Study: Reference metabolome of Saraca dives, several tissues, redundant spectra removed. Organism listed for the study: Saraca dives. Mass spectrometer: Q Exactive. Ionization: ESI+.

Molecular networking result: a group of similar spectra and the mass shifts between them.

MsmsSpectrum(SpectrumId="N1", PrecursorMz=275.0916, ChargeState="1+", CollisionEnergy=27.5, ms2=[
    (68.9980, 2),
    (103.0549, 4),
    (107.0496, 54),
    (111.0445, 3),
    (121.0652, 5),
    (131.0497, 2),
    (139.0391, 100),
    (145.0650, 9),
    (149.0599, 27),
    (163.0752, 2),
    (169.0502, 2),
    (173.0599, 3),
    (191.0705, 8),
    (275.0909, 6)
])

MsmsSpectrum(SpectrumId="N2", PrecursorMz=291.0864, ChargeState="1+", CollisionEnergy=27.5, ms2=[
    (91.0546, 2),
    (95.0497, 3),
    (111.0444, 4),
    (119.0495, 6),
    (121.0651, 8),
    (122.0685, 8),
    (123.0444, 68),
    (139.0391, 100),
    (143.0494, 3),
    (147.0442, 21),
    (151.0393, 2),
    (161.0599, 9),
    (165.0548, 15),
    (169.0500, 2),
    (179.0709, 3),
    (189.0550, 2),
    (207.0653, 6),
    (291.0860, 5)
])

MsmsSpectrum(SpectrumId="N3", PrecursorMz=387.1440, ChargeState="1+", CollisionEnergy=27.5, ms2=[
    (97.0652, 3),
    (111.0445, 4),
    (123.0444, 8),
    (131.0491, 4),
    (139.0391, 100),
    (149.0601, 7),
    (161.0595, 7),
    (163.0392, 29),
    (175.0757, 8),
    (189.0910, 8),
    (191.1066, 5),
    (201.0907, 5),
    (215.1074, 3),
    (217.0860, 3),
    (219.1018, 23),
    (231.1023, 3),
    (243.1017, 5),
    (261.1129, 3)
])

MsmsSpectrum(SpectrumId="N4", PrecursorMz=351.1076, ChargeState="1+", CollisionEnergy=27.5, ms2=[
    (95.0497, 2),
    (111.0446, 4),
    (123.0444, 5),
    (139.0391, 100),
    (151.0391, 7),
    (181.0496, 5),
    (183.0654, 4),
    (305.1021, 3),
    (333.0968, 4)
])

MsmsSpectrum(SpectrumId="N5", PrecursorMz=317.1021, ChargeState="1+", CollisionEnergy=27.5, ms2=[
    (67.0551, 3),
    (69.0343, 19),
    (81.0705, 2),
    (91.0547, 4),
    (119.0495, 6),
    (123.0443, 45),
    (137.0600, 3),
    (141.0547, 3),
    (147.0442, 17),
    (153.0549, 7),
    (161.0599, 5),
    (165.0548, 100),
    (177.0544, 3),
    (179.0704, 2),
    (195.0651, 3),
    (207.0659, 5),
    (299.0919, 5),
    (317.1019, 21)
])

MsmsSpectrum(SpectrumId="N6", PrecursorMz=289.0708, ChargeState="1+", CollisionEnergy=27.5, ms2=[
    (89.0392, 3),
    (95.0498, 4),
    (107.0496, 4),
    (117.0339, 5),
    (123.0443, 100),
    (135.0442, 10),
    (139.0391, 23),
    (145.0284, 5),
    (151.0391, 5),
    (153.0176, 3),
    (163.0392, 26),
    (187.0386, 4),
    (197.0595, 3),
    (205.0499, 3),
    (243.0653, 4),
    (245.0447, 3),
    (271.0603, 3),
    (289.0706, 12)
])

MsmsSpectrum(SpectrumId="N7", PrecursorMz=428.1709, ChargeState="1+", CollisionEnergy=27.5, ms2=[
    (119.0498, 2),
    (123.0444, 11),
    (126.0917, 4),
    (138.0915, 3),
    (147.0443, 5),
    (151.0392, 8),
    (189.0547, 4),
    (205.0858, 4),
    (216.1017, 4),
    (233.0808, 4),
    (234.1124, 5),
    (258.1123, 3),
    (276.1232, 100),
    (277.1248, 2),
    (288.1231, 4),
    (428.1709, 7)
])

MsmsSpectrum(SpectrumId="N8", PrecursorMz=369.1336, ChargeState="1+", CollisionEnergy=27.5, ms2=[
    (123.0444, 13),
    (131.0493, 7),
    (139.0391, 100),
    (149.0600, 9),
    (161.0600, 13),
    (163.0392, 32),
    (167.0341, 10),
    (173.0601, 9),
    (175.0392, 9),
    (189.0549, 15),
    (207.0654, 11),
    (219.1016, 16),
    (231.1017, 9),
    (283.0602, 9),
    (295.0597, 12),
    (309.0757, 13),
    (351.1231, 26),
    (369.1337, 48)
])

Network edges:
N2 = N1 +O (15.9948)
N3 = N1 +C6H8O2 (112.0524)
N4 = N1 +C2H4O3 (76.0160)
N5 = N2 +C2H2 (26.0157)
N2 = N6 +H2 (2.0156)
N7 = N2 +C8H11NO (137.0845)
N3 = N8 +H2O (18.0104)

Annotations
N1: Afzelechin, C15H14O5, [M+H]+, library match (level 2). SMILES Oc1ccc(C2Oc3cc(O)cc(O)c3CC2O)cc1. Compound class: Phenylpropanoids and polyketides > Flavonoids.
N2: [M+H]+ of epicatechin (C15H14O6); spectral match. Oc1cc(O)c2c(c1)OC(c1ccc(O)c(O)c1)C(O)C2 The spectrum does not separate it from 3`,4,4`,5,7-Pentahydroxyflavan (Oc1cc(O)c2c(c1)OC(c1ccc(O)c(O)c1)CC2O). Compound class: Phenylpropanoids and polyketides / Flavonoids.
N3: Ion C21H23O7+, likely [M+H]+ of C21H22O7; structure open.
N4: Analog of Epigallocatechin (Oc1cc(O)c2c(c1)OC(c1cc(O)c(O)c(O)c1)C(O)C2); mass difference +44.0262, +C2H4O. (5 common, 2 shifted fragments) So [M+H]+ of C17H18O8. The link is tentative.
N5: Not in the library, but it fragments like 3`,4,4`,5,7-Pentahydroxyflavan (Oc1cc(O)c2c(c1)OC(c1ccc(O)c(O)c1)CC2O) offset by +26.0157 = +C2H2. 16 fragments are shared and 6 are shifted. Ion C17H17O6+, neutral C17H16O6. Probably C2H2 more (two carbons and a double bond); the site is not known. The formula is firmer than the structure.
N6: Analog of 3`,4,4`,5,7-Pentahydroxyflavan (Oc1cc(O)c2c(c1)OC(c1ccc(O)c(O)c1)CC2O); mass difference -2.0157, -H2. 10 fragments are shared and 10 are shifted. So [M+H]+ of C15H12O6. The formula is firmer than the structure.
N7: Peaks explained: 276.1232 C15H18NO4+, 151.0392 C8H7O3+, 123.0444 C7H7O2+. Ion formula probably C23H26NO7+.
N8: The ion is C21H21O6+.
